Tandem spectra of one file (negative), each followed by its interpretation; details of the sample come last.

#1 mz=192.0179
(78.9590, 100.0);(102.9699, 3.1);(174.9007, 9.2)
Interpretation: C4H7N3O4P-; most likely C4H8N3O4P as [M-H]-. No structure assigned. It comes off at 9.8 min. CE 40.
Candidates for C4H8N3O4P [M-H]-, with the chance of each: Phosphocreatinine, CN1CC(=O)NC1=NP(=O)(O)O, p=21% | none of these, p=79%
Assigned peaks: 78.9590: O3P-

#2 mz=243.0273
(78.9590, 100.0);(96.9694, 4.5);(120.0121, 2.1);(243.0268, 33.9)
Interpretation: C6H12O8P-; most likely C6H13O8P as [M-H]-. No structure assigned. It comes off at 9.8 min. CE 40.
Assigned peaks: 78.9590: O3P- | 96.9694: H2O4P- | 243.0268: C6H12O8P- (precursor)

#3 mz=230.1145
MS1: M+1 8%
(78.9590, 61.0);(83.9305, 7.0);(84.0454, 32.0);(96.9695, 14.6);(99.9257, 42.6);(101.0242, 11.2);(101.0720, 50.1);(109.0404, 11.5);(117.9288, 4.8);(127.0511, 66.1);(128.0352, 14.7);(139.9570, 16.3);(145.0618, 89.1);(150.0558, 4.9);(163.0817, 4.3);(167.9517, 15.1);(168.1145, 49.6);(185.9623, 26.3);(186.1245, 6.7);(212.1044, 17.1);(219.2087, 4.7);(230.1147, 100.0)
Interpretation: C9H16N3O4-; most likely C9H17N3O4 as [M-H]-. No structure assigned. It comes off at 9.8 min. CE 40.
Candidates for C9H17N3O4 [M-H]-, with the chance of each: 5-amino-2-(4-aminobutanoylamino)-5-oxopentanoic acid, NCCCC(=O)NC(CCC(N)=O)C(=O)O (in silico), p=18% | none of these, p=82%
Assigned peaks: 84.0454: C4H6NO- | 101.0242: C4H5O3- | 101.0720: C4H9N2O- | 109.0404: C5H5N2O- | 127.0511: C5H7N2O2- | 128.0352: C5H6NO3- | 145.0618: C5H9N2O3- (loss of C4H7NO) | 150.0558: C8H8NO2- (loss of CH8N2O2) | 168.1145: C8H14N3O- (loss of CH2O3) | 186.1245: C8H16N3O2- (loss of CO2) | 212.1044: C9H14N3O3- (loss of H2O) | 230.1147: C9H16N3O4- (precursor)

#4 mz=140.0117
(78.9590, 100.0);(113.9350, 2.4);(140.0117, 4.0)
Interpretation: C2H7NO4P-; most likely C2H8NO4P as [M-H]-. No structure assigned. It comes off at 9.8 min. CE 40.
Assigned peaks: 78.9590: O3P- (loss of C2H7NO) | 140.0117: C2H7NO4P- (precursor)

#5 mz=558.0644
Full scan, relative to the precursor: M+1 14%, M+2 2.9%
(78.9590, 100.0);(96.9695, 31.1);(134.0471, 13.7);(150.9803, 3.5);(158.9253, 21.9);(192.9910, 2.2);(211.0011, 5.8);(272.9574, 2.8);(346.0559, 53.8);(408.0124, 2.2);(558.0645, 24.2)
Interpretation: [M-H]- of Adenosine 5'-diphosphoribose (C15H23N5O14P2); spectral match. Nc1ncnc2c1ncn2C1OC(COP(=O)(O)OP(=O)(O)OCC2OC(O)C(O)C2O)C(O)C1O Could also be Nc1ncnc2c1ncn2C1OC(COP(=O)(O)OP(=O)(O)OCC(O)C(O)C(O)C=O)C(O)C1O. It comes off at 9.7 min. CE 40.
Assigned peaks: 78.9590: O3P- | 96.9695: H2O4P- | 134.0471: C5H4N5- | 150.9803: C3H4O5P- | 211.0011: C5H8O7P- | 346.0559: C10H13N5O7P- | 558.0645: C15H22N5O14P2- (precursor)

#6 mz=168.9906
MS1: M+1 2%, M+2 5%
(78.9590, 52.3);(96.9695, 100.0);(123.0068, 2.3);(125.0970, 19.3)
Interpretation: C3H6O6P-; most likely C3H7O6P as [M-H]-. No structure assigned. It comes off at 9.8 min. CE 40.
Candidates for C3H7O6P [M-H]-, with the chance of each: Glyceraldehyde 3-phosphate, O=CC(O)COP(=O)(O)O, p=35% | none of these, p=65%
Assigned peaks: 78.9590: O3P- (loss of C3H6O3) | 96.9695: H2O4P- (loss of C3H4O2)

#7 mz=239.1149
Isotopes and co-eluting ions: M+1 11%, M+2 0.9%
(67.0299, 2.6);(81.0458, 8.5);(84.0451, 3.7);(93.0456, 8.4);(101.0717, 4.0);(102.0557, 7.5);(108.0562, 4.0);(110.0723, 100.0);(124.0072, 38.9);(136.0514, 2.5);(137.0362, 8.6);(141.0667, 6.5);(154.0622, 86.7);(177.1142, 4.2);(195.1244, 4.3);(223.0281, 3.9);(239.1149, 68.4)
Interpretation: C10H15N4O3-; most likely C10H16N4O3 as [M-H]-. No structure assigned. It comes off at 9.8 min. CE 40.
Candidates for C10H16N4O3 [M-H]-, with the chance of each: Homocarnosine, NCCCC(=O)NC(Cc1cnc[nH]1)C(=O)O, p=36% | none of these, p=64%
Assigned peaks: 81.0458: C4H5N2- | 93.0456: C5H5N2- | 101.0717: C4H9N2O- | 102.0557: C4H8NO2- | 110.0723: C5H8N3- | 137.0362: C6H5N2O2- | 141.0667: C6H9N2O2- (loss of C4H6N2O) | 154.0622: C6H8N3O2- (loss of C4H7NO) | 177.1142: C9H13N4- (loss of CH2O3) | 195.1244: C9H15N4O- (loss of CO2) | 239.1149: C10H15N4O3- (precursor)

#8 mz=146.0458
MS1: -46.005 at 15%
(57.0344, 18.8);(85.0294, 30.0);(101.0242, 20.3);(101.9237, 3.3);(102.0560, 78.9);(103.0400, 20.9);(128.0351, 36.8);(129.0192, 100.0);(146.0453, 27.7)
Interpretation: Composition C5H8NO4-; not identified further. It comes off at 9.7 min. CE 40.
Assigned peaks: 57.0344: C3H5O- (loss of C2H3NO3) | 85.0294: C4H5O2- (loss of CH3NO2) | 101.0242: C4H5O3- (loss of CH3NO) | 102.0560: C4H8NO2- (loss of CO2) | 103.0400: C4H7O3- (loss of HNCO) | 128.0351: C5H6NO3- (loss of H2O) | 129.0192: C5H5O4- (loss of NH3) | 146.0453: C5H8NO4- (precursor)

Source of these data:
MS platform: Thermo Q Exactive HF-X Orbitrap
Method: data-dependent MS/MS, negative mode
Run type: pooled QC
Sample metadata: chromatography: HILIC; SeQuant ZIC- pHILIC (150 x 2.1mm,5um); material: Brain
Data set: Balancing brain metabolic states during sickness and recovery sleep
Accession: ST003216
